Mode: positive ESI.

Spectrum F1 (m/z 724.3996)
155.0813 384 C7H11N2O2+
183.1489 314 C10H19N2O+
211.1440 238
215.1397 159
217.1333 272 C13H17N2O+
229.1558 478 C16H21O+
230.1125 302
245.1285 312 C19H17+
252.1334 162
326.2069 185
337.2221 557
365.2166 566
366.2221 162
480.2812 999
481.2852 290
496.3115 159
530.2941 161
724.4023 815 precursor
ID: Ion C37H54N7O8+, likely [M+H]+ of C37H53N7O8; structure open. Likely class: Polypeptides. Confidence 0.94. Elutes at 330 s.
Structure candidates for C37H53N7O8 [M+H]+, most likely first: CCC(C)C(NC(=O)C1CCCN1C(=O)CNC(=O)C1CCCN1C(=O)C(Cc1ccccc1)NC(=O)C1CCCN1)C(=O)N1CCCC1C(=O)O (in silico) (0.15); CC(C)CC(NC(=O)C1CCCN1C(=O)CNC(=O)C1CCCN1C(=O)C(Cc1ccccc1)NC(=O)C1CCCN1)C(=O)N1CCCC1C(=O)O (in silico) (0.03); something else (0.82)

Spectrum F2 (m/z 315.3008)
97.0985 126
98.0582 343 C5H8NO+
111.1143 84 C8H15+
114.0904 89 C6H12NO+
115.0845 145 C5H11N2O+
121.0985 85
135.1172 94
144.0786 123
167.0590 255
185.0721 98
191.1790 87
266.1279 239
280.2628 999 C18H34NO+ loss of H2O + NH3
281.2666 130
297.2906 204
298.2729 605 C18H36NO2+ loss of NH3
299.2755 145
315.3008 473 precursor
ID: Ion C18H39N2O2+, likely [M+H]+ of C18H38N2O2; structure open. Likely class: Fatty Acyls. Confidence 0.98. Elutes at 501 s.
Structure candidates for C18H38N2O2 [M+H]+, most likely first: CCCCCCCCCCCC(O)CC(=O)NCCCCN (in silico) (0.08); something else (0.92)

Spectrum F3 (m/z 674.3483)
147.0753 123 C5H11N2O3+
227.1012 31
233.1280 101 C13H17N2O2+
244.1291 999
245.1323 107
261.1233 100
268.1658 84 C18H22NO+
407.1917 38
504.2447 261
505.2486 80
674.3516 78 precursor
ID: Ion C32H48N7O9+, likely [M+H]+ of C32H47N7O9; structure open. Confidence 0.98. Elutes at 228 s.
Structure candidates for C32H47N7O9 [M+H]+, most likely first: CC(N)C(=O)NC(C(=O)N1CCCC1C(=O)NC(Cc1ccc(O)cc1)C(=O)N1CCCC1C(=O)NC(CCC(N)=O)C(=O)O)C(C)C (0.45); something else (0.55)

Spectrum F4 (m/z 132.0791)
96.0482 38
101.0354 62
102.0442 167
103.0523 255 C8H7+ loss of CH3N
104.0533 50
105.0431 141
105.0678 147 C8H9+ loss of HCN
106.0633 65 C7H8N+ loss of C2H2
115.0518 648 C9H7+ loss of NH3
116.0550 91
117.0555 999
118.0600 172
127.0522 41
128.0610 88
130.0643 984
132.0796 438 precursor
ID: The ion is C9H10N+. Confidence 1.00. Elutes at 142 s.

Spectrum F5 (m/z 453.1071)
178.0316 202 C9H8NOS+ (*C1CSC(c2ccccc2O)=N1)
180.0480 153
190.0323 759
195.0571 197 C9H11N2OS+
210.0694 110 C6H16N3OS2+
212.0836 124 C9H14N3OS+
231.0603 109 C9H15N2OS2+
256.0568 879
257.0605 114
282.0726 150
295.0573 978
296.0591 133
316.0583 138 C12H18N3OS3+ loss of C7H7NO2
348.0847 120
401.1057 135 C19H21N4O2S2+ loss of H4OS
435.0970 999 C19H23N4O2S3+ loss of H2O
436.0980 222
453.1082 394 precursor
ID: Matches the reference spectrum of Photoxenobactin D. Formula C19H24N4O3S3, ion [M+H]+, structure CC1(C(N)=O)CSC(CC(O)C2CSC(C3CSC(c4ccccc4O)=N3)N2)=N1. Elutes at 432 s.

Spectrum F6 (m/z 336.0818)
103.0516 40
105.0682 999 C8H9+
106.0716 157
144.0792 65
232.1111 129 C14H15FNO+ loss of CN2O2S
ID: Level 4: C15H14FN3O3S | [M+H]+. Elutes at 478 s.

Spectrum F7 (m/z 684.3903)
110.0685 79
120.0790 65 C8H10N+
129.1005 112 C6H13N2O+
183.1489 68 C10H19N2O+
185.0930 66
211.1446 80 C16H19+
215.1387 202
230.1133 999
231.1153 73
243.1338 687
244.1326 110
329.1809 78
356.2190 484
357.2227 79
455.2864 309 C27H39N2O4+
456.2884 77
488.2500 79
684.3889 92 precursor
ID: Ion C31H54N7O10+, likely [M+H]+ of C31H53N7O10; structure open. Likely class: Carboxylic acids and derivatives. Confidence 0.90. Elutes at 285 s.

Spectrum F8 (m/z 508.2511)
110.0695 866 C5H8N3+
111.0713 36
129.1000 32
166.0602 29
181.0994 35 C14H13+
209.1017 63 C9H13N4O2+
227.1137 454
228.1169 60
283.0212 37
391.2076 228
392.2113 40
419.2026 168
420.2065 30
437.2149 37
462.2435 28
490.2395 64 C22H32N7O6+ loss of H2O
508.2506 999 precursor
ID: Ion C22H34N7O7+, likely [M+H]+ of C22H33N7O7; structure open. Likely class: Polypeptides. Confidence 0.90. Elutes at 208 s.
Structure candidates for C22H33N7O7 [M+H]+, most likely first: CCC(C)C(NC(=O)CNC(=O)C1CCC(=O)N1)C(=O)NC(Cc1cnc[nH]1)C(=O)NC(C)C(=O)O (in silico) (0.21); something else (0.79)

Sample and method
Sample origin: Xenorhabdus
Acquired on: impact
Preparation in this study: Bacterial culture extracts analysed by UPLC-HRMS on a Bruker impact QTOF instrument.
Project: Xenorhabdus Photorhabdus GoetheUni
